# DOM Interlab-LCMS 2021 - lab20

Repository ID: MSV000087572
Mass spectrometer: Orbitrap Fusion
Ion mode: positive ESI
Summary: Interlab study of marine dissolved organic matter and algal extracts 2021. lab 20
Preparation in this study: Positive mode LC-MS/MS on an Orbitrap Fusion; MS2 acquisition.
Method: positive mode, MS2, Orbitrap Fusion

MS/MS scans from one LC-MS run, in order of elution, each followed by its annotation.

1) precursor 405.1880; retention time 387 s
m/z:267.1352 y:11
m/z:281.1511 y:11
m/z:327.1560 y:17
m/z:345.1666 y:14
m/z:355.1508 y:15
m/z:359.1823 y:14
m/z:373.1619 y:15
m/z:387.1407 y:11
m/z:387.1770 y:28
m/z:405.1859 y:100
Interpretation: The ion is C22H29O7+. Confidence 0.99.
Assigned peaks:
  m/z 405.1859 precursor
  m/z 387.1770 C22H27O6+ (H2O lost)
  m/z 373.1619 C21H25O6+ (CH4O lost)
  m/z 359.1823 C21H27O5+ (CH2O2 lost)
  m/z 355.1508 C21H23O5+ (CH6O2 lost)
  m/z 345.1666 C20H25O5+ (C2H4O2 lost)
  m/z 327.1560 C20H23O4+ (C2H6O3 lost)
  m/z 281.1511 C19H21O2+
  m/z 267.1352 C18H19O2+

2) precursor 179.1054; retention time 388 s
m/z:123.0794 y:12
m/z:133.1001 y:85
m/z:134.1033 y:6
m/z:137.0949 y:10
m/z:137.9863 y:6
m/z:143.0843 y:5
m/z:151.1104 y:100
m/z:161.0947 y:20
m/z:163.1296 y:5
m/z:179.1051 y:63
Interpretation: The ion is C11H15O2+. Confidence 1.00.
Assigned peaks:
  m/z 179.1051 precursor
  m/z 161.0947 C11H13O+ (H2O lost)
  m/z 151.1104 C10H15O+ (CO lost)
  m/z 143.0843 C11H11+ (2 H2O lost)
  m/z 137.0949 C9H13O+ (C2H2O lost)
  m/z 133.1001 C10H13+ (CH2O2 lost)
  m/z 123.0794 C8H11O+ (C3H4O lost)

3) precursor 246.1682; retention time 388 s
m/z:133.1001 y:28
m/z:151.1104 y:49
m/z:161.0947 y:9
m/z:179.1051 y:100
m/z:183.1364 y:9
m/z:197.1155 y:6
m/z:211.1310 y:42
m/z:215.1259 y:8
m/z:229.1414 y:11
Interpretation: The ion is C12H24NO4+. Confidence 1.00.
Assigned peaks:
  m/z 229.1414 C12H21O4+ (NH3 lost)
  m/z 215.1259 C11H19O4+ (CH5N lost)
  m/z 211.1310 C12H19O3+ (H2O + NH3 lost)
  m/z 197.1155 C11H17O3+ (CH7NO lost)
  m/z 183.1364 C11H19O2+ (CH5NO2 lost)
  m/z 179.1051 C11H15O2+ (CH9NO2 lost)
  m/z 161.0947 C11H13O+ (CH11NO3 lost)
  m/z 151.1104 C10H15O+ (C2H9NO3 lost)
  m/z 133.1001 C10H13+

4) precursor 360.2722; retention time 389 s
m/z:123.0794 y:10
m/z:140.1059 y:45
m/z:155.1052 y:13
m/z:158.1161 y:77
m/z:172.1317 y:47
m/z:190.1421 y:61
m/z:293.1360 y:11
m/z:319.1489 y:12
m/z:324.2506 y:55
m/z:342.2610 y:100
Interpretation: C19H38NO5+; most likely C19H37NO5 as [M+H]+. No structure assigned. Confidence 0.93.
Assigned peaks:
  m/z 342.2610 C19H36NO4+ (H2O lost)
  m/z 324.2506 C19H34NO3+ (2 H2O lost)
  m/z 190.1421 C9H20NO3+
  m/z 172.1317 C9H18NO2+
  m/z 158.1161 C8H16NO2+
  m/z 155.1052 C9H15O2+
  m/z 140.1059 C8H14NO+
  m/z 123.0794 C8H11O+

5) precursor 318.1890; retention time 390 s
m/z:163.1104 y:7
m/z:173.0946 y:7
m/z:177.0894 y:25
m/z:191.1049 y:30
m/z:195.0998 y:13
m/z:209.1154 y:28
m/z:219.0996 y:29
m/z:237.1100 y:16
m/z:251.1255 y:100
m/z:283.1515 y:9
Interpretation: C15H28NO6+; most likely C15H24O6 as [M+NH4]+. No structure assigned. Confidence 0.99.
Assigned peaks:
  m/z 283.1515 C15H23O5+ (H2O + NH3 lost)
  m/z 251.1255 C14H19O4+ (CH9NO2 lost)
  m/z 237.1100 C13H17O4+ (C2H11NO2 lost)
  m/z 219.0996 C13H15O3+ (C2H13NO3 lost)
  m/z 209.1154 C12H17O3+
  m/z 191.1049 C12H15O2+
  m/z 173.0946 C12H13O+
  m/z 163.1104 C11H15O+

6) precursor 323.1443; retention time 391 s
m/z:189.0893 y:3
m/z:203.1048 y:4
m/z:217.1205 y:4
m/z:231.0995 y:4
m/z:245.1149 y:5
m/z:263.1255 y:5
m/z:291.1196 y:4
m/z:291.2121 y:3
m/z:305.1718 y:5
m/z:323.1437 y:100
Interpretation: C15H24NaO6+; most likely C15H24O6 as [M+Na]+. No structure assigned. This ion alone may not settle the call. Confidence 0.92.
Assigned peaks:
  m/z 323.1437 precursor
  m/z 263.1255 C15H19O4+ (H5NaO2 lost)
  m/z 245.1149 C15H17O3+ (H7NaO3 lost)
  m/z 231.0995 C14H15O3+ (CH9NaO3 lost)
  m/z 217.1205 C14H17O2+
  m/z 203.1048 C13H15O2+
  m/z 189.0893 C12H13O2+

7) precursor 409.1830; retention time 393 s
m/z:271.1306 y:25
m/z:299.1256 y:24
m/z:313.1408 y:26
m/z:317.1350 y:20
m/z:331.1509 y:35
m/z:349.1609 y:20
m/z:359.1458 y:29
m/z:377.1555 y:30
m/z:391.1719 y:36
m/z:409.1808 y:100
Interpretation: C21H29O8+; most likely C21H28O8 as [M+H]+. No structure assigned. Confidence 0.96.
Assigned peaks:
  m/z 409.1808 precursor
  m/z 391.1719 C21H27O7+ (H2O lost)
  m/z 377.1555 C20H25O7+ (CH4O lost)
  m/z 359.1458 C20H23O6+ (CH6O2 lost)
  m/z 349.1609 C19H25O6+ (C2H4O2 lost)
  m/z 331.1509 C19H23O5+ (C2H6O3 lost)
  m/z 317.1350 C18H21O5+ (C3H8O3 lost)
  m/z 313.1408 C19H21O4+ (C2H8O4 lost)
  m/z 299.1256 C18H19O4+
  m/z 271.1306 C17H19O3+

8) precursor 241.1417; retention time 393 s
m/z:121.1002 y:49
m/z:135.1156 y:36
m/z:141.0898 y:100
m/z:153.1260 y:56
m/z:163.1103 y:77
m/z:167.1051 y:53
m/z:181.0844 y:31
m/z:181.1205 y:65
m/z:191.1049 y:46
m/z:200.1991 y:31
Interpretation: C13H21O4+; most likely C13H20O4 as [M+H]+. No structure assigned. Confidence 0.85.
Assigned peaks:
  m/z 191.1049 C12H15O2+ (CH6O2 lost)
  m/z 181.1205 C11H17O2+ (C2H4O2 lost)
  m/z 181.0844 C10H13O3+ (C3H8O lost)
  m/z 167.1051 C10H15O2+ (C3H6O2 lost)
  m/z 163.1103 C11H15O+ (C2H6O3 lost)
  m/z 153.1260 C10H17O+ (C3H4O3 lost)
  m/z 141.0898 C8H13O2+
  m/z 135.1156 C10H15+
  m/z 121.1002 C9H13+
